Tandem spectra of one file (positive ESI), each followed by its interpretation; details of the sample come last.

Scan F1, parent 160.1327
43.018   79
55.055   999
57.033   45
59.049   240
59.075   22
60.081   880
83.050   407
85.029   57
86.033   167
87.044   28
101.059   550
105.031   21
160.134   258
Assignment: The ion is C8H18NO2+. Confidence 1.00. Retention time: 7.3 min.

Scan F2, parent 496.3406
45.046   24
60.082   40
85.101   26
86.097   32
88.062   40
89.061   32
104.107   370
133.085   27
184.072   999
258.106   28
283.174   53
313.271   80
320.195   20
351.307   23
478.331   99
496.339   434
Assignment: Lipid: LPC 16:0 (C24H50NO7P, [M+H]+). Branching and the place of the chain on the backbone are not determined. Retention time: 7.3 min.

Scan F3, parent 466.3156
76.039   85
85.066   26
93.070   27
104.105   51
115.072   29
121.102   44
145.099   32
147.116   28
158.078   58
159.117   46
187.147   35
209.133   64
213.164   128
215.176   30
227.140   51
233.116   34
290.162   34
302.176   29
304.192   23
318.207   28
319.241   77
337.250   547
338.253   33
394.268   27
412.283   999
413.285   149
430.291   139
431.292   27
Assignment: Formula C26H43NO6, ion [M+H]+. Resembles glycocholic acid (CC(CCC(=O)NCC(=O)O)C1CCC2C3C(O)CC4CC(O)CCC4(C)C3CC(O)C12C) but not peak for peak; possibly an isomer. (Lipids and lipid-like molecules / Steroids and steroid derivatives). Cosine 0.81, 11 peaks. Retention time: 7.3 min.

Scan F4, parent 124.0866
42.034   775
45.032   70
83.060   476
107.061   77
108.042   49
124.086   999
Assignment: The ion is C6H10N3+. Confidence 1.00. Retention time: 7.3 min.

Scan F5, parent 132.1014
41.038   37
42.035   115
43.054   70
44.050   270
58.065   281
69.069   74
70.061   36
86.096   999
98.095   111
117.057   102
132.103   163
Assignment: Ion C6H14NO2+, likely [M+H]+ of C6H13NO2; structure open. Likely class: Carboxylic acids and derivatives. Confidence 0.94. Retention time: 7.4 min.
Candidates for C6H13NO2 [M+H]+, with the chance of each: Leucine, CC(C)CC(N)C(=O)O, p=30% | Isoleucine, CCC(C)C(N)C(=O)O, p=13% | none of these, p=57%

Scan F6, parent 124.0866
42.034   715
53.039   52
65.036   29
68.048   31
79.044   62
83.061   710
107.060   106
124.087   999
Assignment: The ion is C6H10N3+. Confidence 1.00. Retention time: 7.5 min.

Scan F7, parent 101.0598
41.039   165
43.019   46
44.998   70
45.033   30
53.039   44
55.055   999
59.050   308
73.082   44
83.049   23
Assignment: Ion C5H9O2+, likely [M+H]+ of C5H8O2; structure open. Confidence 0.96. Retention time: 7.5 min.
Candidates for C5H8O2 [M+H]+, with the chance of each: 5-valerolactone, O=C1CCCCO1, p=29% | Gamma-Valerolactone, CC1CCC(=O)O1, p=5% | none of these, p=66%

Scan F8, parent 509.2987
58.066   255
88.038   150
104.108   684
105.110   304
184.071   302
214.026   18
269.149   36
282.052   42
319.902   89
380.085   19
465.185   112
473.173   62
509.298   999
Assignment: Unknown. Retention time: 7.6 min.

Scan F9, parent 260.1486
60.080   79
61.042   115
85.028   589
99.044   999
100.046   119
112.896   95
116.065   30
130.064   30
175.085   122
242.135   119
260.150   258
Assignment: Lipid: CAR 5:1;O (C12H21NO5, [M+H]+). Retention time: 7.6 min.

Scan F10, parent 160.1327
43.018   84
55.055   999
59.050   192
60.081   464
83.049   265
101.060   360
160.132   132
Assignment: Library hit: 5-Aminovaleric acid betaine; C8H18NO2; [M]+; C(CCCC(=O)O)[N+](C)(C)C. Compound class: Lipids and lipid-like molecules > Fatty Acyls. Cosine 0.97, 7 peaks. Retention time: 7.8 min.

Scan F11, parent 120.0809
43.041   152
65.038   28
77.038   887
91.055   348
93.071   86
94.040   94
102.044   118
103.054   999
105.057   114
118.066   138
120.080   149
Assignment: The ion is C8H10N+. Confidence 1.00. Retention time: 7.8 min.

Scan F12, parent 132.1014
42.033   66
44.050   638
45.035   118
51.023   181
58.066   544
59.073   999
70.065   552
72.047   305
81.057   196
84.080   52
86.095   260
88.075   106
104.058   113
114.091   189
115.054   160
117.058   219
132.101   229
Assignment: The ion is C6H14NO2+. Confidence 1.00. Retention time: 8.0 min.

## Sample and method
Source: Homo sapiens
Mass spectrometer: 6545 Q-TOF LC/MS
Study: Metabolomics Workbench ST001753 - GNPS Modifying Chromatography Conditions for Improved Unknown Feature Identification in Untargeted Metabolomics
